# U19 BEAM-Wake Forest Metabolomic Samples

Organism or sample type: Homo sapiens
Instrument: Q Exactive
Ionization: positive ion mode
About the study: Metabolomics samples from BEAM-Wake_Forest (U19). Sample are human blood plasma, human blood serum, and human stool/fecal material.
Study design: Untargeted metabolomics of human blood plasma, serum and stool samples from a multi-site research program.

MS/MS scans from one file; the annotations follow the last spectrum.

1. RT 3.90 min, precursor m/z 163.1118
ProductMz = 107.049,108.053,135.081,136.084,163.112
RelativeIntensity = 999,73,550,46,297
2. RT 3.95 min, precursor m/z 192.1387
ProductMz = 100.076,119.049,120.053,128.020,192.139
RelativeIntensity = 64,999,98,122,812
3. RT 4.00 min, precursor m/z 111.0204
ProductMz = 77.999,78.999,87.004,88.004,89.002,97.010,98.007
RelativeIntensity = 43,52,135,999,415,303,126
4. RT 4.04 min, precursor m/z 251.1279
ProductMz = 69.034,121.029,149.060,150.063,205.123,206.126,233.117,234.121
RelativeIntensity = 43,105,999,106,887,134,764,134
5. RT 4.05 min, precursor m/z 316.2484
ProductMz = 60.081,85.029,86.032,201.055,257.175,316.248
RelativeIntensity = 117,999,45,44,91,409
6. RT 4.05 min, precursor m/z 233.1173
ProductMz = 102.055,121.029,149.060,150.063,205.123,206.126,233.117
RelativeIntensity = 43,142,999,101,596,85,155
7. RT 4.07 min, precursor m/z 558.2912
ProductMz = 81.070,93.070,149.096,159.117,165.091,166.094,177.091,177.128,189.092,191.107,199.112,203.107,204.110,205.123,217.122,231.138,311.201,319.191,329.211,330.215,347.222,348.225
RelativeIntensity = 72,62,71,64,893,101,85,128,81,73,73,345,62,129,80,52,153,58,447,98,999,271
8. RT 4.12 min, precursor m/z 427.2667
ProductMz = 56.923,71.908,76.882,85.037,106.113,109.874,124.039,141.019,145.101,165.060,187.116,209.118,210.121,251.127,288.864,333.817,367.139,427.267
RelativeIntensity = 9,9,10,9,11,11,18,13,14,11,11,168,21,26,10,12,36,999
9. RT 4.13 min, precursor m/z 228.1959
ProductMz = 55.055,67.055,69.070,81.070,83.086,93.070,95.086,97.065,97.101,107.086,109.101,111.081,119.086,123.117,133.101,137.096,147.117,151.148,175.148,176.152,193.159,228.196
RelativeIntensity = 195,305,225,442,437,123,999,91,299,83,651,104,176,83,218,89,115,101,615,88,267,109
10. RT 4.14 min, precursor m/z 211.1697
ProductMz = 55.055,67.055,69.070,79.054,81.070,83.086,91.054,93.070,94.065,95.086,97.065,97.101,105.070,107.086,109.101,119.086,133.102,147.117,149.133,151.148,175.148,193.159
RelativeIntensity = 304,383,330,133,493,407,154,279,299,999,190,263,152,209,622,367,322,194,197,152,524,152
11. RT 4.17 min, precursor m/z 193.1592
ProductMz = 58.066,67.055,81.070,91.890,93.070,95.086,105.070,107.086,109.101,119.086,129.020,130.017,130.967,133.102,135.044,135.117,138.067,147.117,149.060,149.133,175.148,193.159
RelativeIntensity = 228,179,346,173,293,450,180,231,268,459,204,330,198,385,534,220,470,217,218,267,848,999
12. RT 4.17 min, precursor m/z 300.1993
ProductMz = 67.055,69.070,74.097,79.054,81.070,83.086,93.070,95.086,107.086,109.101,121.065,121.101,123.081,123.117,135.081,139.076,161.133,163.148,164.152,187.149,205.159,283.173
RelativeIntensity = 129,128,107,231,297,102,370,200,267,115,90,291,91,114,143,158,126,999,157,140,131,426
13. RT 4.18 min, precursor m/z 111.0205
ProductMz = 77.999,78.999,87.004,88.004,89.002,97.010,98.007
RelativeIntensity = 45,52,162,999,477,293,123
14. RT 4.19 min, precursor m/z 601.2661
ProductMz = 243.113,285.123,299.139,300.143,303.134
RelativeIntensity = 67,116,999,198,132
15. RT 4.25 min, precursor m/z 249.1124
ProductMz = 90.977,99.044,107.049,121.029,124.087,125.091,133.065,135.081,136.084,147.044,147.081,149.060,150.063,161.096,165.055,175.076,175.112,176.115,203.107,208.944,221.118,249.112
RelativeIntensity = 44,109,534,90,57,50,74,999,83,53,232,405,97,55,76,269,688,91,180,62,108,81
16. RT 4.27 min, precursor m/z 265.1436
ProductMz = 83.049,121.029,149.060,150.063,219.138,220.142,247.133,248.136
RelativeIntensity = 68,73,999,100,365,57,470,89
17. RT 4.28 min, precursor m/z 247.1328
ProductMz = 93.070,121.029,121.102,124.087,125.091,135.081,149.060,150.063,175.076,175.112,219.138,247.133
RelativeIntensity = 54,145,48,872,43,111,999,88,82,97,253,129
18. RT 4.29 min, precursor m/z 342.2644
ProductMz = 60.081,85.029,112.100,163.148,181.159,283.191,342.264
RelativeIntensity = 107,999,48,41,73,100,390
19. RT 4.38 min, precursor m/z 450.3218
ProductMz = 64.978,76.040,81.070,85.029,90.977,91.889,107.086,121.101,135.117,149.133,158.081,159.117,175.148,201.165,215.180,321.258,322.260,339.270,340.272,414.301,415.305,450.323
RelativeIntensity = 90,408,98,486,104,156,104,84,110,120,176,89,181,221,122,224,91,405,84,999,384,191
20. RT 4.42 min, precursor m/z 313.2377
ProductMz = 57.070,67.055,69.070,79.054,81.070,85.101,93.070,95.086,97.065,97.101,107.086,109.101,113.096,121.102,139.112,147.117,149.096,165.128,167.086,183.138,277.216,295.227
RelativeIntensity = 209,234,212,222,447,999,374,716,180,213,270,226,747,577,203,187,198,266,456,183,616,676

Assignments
1 (163.1118): Ion formula C11H15O+; adduct and structure open.
Fragment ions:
- 163.112 = precursor
- 135.081 = C9H11O+ loss of C2H4
- 107.049 = C7H7O+ loss of C4H8
Candidates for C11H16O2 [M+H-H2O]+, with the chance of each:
- 1-(4-ethoxyphenyl)propan-1-ol, CCOc1ccc(C(O)CC)cc1, p=0.18
- not listed, p=0.82
2 (192.1387): Ion formula C12H18NO+; adduct and structure open. Class: Benzene and substituted derivatives.
Fragment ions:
- 192.139 = precursor
- 119.049 = C8H7O+ loss of C4H11N
- 100.076 = C5H10NO+ loss of C7H8
3 (111.0204): No annotation.
4 (251.1279): C14H19O4+; most likely C14H18O4 as [M+H]+. No structure assigned. Class: Organooxygen compounds.
Fragment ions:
- 233.117 = C14H17O3+ loss of H2O
- 205.123 = C13H17O2+ loss of CH2O2
- 149.060 = C9H9O2+
- 121.029 = C7H5O2+
- 69.034 = C4H5O+
Candidates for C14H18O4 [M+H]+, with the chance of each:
- 5-(4-ethoxyphenyl)-3-methyl-5-oxopentanoic acid, CCOc1ccc(C(=O)CC(C)CC(=O)O)cc1, p=0.22
- 6-(4-ethoxyphenyl)-6-oxohexanoic acid, CCOc1ccc(C(=O)CCCCC(=O)O)cc1, p=0.17
- not listed, p=0.61
5 (316.2484): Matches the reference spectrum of CAR 10:0: C17H33NO4, ion [M+H]+. (acylcarnitine).
Fragment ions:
- 316.248 = precursor
- 257.175 = C14H25O4+ loss of C3H9N
- 85.029 = C4H5O2+
- 60.081 = C3H10N+
6 (233.1173): Ion formula C14H17O3+; adduct and structure open. Class: Organooxygen compounds.
Fragment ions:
- 233.117 = precursor
- 205.123 = C13H17O2+ loss of CO
- 149.060 = C9H9O2+ loss of C5H8O
- 121.029 = C7H5O2+
7 (558.2912): C27H44NO11+; most likely C27H40O11 as [M+NH4]+. No structure assigned.
Fragment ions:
- 347.222 = C21H31O4+
- 329.211 = C21H29O3+
- 319.191 = C19H27O4+
- 231.138 = C15H19O2+
- 217.122 = C14H17O2+
- 205.123 = C13H17O2+
- 203.107 = C13H15O2+
- 199.112 = C14H15O+
- 191.107 = C12H15O2+
- 189.092 = C12H13O2+
- 177.128 = C12H17O+
- 177.091 = C11H13O2+
- 165.091 = C10H13O2+
- 159.117 = C12H15+
- 149.096 = C10H13O+
- 93.070 = C7H9+
- 81.070 = C6H9+
8 (427.2667): C21H40NaO7+; most likely C21H40O7 as [M+Na]+. No structure assigned. Class: Fatty Acyls. This ion alone may not settle the call.
Fragment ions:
- 427.267 = precursor
- 209.118 = C12H17O3+
- 145.101 = C11H13+
- 141.019 = C6H5O4+
9 (228.1959): Ion formula C13H26NO2+; adduct and structure open. Class: Fatty Acyls.
Fragment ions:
- 228.196 = precursor
- 193.159 = C13H21O+ loss of H2O + NH3
- 175.148 = C13H19+ loss of 2 H2O + NH3
- 151.148 = C11H19+ loss of C2H7NO2
- 147.117 = C11H15+ loss of C2H11NO2
- 133.101 = C10H13+ loss of C3H13NO2
- 123.117 = C9H15+
- 119.086 = C9H11+
- 111.081 = C7H11O+
- 109.101 = C8H13+
- 107.086 = C8H11+
- 97.101 = C7H13+
- 97.065 = C6H9O+
- 95.086 = C7H11+
- 93.070 = C7H9+
- 83.086 = C6H11+
- 81.070 = C6H9+
- 69.070 = C5H9+
- 67.055 = C5H7+
- 55.055 = C4H7+
10 (211.1697): Ion formula C13H23O2+; adduct and structure open.
Fragment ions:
- 193.159 = C13H21O+ loss of H2O
- 175.148 = C13H19+ loss of 2 H2O
- 151.148 = C11H19+ loss of C2H4O2
- 149.133 = C11H17+ loss of C2H6O2
- 147.117 = C11H15+ loss of C2H8O2
- 133.102 = C10H13+ loss of C3H10O2
- 109.101 = C8H13+
- 107.086 = C8H11+
- 105.070 = C8H9+
- 97.101 = C7H13+
- 97.065 = C6H9O+
- 95.086 = C7H11+
- 93.070 = C7H9+
- 91.054 = C7H7+
- 83.086 = C6H11+
- 81.070 = C6H9+
- 79.054 = C6H7+
- 69.070 = C5H9+
- 67.055 = C5H7+
- 55.055 = C4H7+
11 (193.1592): Ion formula C13H21O+; adduct and structure open. May be an in-source fragment.
Fragment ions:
- 193.159 = precursor
- 175.148 = C13H19+ loss of H2O
- 149.133 = C11H17+ loss of C2H4O
- 147.117 = C11H15+ loss of C2H6O
- 135.117 = C10H15+ loss of C3H6O
- 133.102 = C10H13+ loss of C3H8O
- 119.086 = C9H11+ loss of C4H10O
- 109.101 = C8H13+ loss of C5H8O
- 107.086 = C8H11+ loss of C5H10O
- 105.070 = C8H9+ loss of C5H12O
- 95.086 = C7H11+ loss of C6H10O
- 93.070 = C7H9+
- 81.070 = C6H9+
- 67.055 = C5H7+
12 (300.1993): Ion formula C16H30NO2S+; adduct and structure open.
Fragment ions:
- 283.173 = C16H27O2S+ loss of NH3
- 205.159 = C14H21O+ loss of C2H9NOS
- 187.149 = C14H19+
- 163.148 = C12H19+
- 161.133 = C12H17+
- 139.076 = C8H11O2+
- 135.081 = C9H11O+
- 123.117 = C9H15+
- 123.081 = C8H11O+
- 121.101 = C9H13+
- 121.065 = C8H9O+
- 109.101 = C8H13+
- 107.086 = C8H11+
- 95.086 = C7H11+
- 93.070 = C7H9+
- 83.086 = C6H11+
- 81.070 = C6H9+
- 79.054 = C6H7+
- 74.097 = C4H12N+
- 69.070 = C5H9+
- 67.055 = C5H7+
13 (111.0205): No annotation.
14 (601.2661): Ion formula C33H37N4O7+; adduct and structure open. Class: Tetrapyrroles and derivatives.
Fragment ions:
- 303.134 = C16H19N2O4+
- 299.139 = C17H19N2O3+
- 285.123 = C16H17N2O3+
- 243.113 = C14H15N2O2+
15 (249.1124): Ion formula C14H17O4+; adduct and structure open.
Fragment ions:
- 249.112 = precursor
- 221.118 = C13H17O3+ loss of CO
- 203.107 = C13H15O2+ loss of CH2O2
- 175.112 = C12H15O+ loss of C2H2O3
- 175.076 = C11H11O2+ loss of C3H6O2
- 165.055 = C9H9O3+ loss of C5H8O
- 161.096 = C11H13O+ loss of C3H4O3
- 149.060 = C9H9O2+
- 147.081 = C10H11O+
- 147.044 = C9H7O2+
- 135.081 = C9H11O+
- 133.065 = C9H9O+
- 121.029 = C7H5O2+
- 107.049 = C7H7O+
- 99.044 = C5H7O2+
16 (265.1436): Ion formula C15H21O4+; adduct and structure open. Class: Organooxygen compounds.
Fragment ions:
- 247.133 = C15H19O3+ loss of H2O
- 219.138 = C14H19O2+ loss of CH2O2
- 149.060 = C9H9O2+
- 121.029 = C7H5O2+
- 83.049 = C5H7O+
17 (247.1328): Ion formula C15H19O3+; adduct and structure open. This ion alone may not settle the call.
Fragment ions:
- 247.133 = precursor
- 219.138 = C14H19O2+ loss of CO
- 175.112 = C12H15O+ loss of C3H4O2
- 175.076 = C11H11O2+ loss of C4H8O
- 149.060 = C9H9O2+ loss of C6H10O
- 135.081 = C9H11O+
- 121.102 = C9H13+
- 121.029 = C7H5O2+
- 93.070 = C7H9+
18 (342.2644): CAR 12:1, C19H35NO4, [M+H]+; acylcarnitine by its class-specific fragments.
Fragment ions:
- 342.264 = precursor
- 283.191 = C16H27O4+ loss of C3H9N
- 181.159 = C12H21O+
- 163.148 = C12H19+
- 85.029 = C4H5O2+
- 60.081 = C3H10N+
19 (450.3218): Tentative: Glycoursodeoxycholic acid (C26H43NO5, [M+H]+), CC(CCC(=O)NCC(=O)O)C1CCC2C3C(O)CC4CC(O)CCC4(C)C3CCC12C, or a close isomer. Could also be glycodeoxycholic acid (CC(CCC(=O)NCC(=O)O)C1CCC2C3CCC4CC(O)CCC4(C)C3CC(O)C12C). Class: Lipids and lipid-like molecules > Steroids and steroid derivatives.
Fragment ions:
- 450.323 = precursor
- 414.301 = C26H40NO3+ loss of 2 H2O
- 339.270 = C24H35O+
- 321.258 = C24H33+
- 215.180 = C16H23+
- 201.165 = C15H21+
- 175.148 = C13H19+
- 159.117 = C12H15+
- 158.081 = C7H12NO3+
- 149.133 = C11H17+
- 135.117 = C10H15+
- 121.101 = C9H13+
- 107.086 = C8H11+
- 81.070 = C6H9+
- 76.040 = C2H6NO2+
20 (313.2377): Ion formula C18H33O4+; adduct and structure open.
Fragment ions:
- 295.227 = C18H31O3+ loss of H2O
- 277.216 = C18H29O2+ loss of 2 H2O
- 183.138 = C11H19O2+
- 165.128 = C11H17O+
- 149.096 = C10H13O+
- 147.117 = C11H15+
- 139.112 = C9H15O+
- 121.102 = C9H13+
- 113.096 = C7H13O+
- 109.101 = C8H13+
- 107.086 = C8H11+
- 97.101 = C7H13+
- 97.065 = C6H9O+
- 95.086 = C7H11+
- 93.070 = C7H9+
- 85.101 = C6H13+
- 81.070 = C6H9+
- 79.054 = C6H7+
- 69.070 = C5H9+
- 67.055 = C5H7+
- 57.070 = C4H9+
Candidates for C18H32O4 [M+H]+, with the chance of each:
- 10,12-dioxooctadecanoic acid, CCCCCCC(=O)CC(=O)CCCCCCCCC(=O)O, p=0.13
- not listed, p=0.87
